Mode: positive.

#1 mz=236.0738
56.966 | 15 / 57.071 | 2 C4H9+ / 74.932 | 11 / 92.942 | 10 / 132.081 | 2 C9H10N+ / 155.072 | 2 / 156.080 | 2 C11H10N+ loss of CH4O2S / 157.089 | 5 / 160.075 | 3 C10H10NO+ loss of C2H4OS / 170.096 | 2 / 171.104 | 29 / 172.076 | 5 C11H10NO+ loss of CH4OS / 172.108 | 2 / 174.092 | 7 / 175.098 | 2 / 179.107 | 3 / 186.091 | 2 C12H12NO+ loss of H2OS / 187.097 | 2 / 203.094 | 14 / 218.063 | 2 / 221.050 | 41 / 222.053 | 2 / 236.074 | 100 C12H14NO2S+ (precursor)
Interpretation: Ion formula C12H14NO2S+; adduct and structure open. Possibly formed in the source. Estimated probability 1.00. tR 223 s.

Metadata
Source given for the study: environmental samples
Method: carbonyl derivatization
Dataset: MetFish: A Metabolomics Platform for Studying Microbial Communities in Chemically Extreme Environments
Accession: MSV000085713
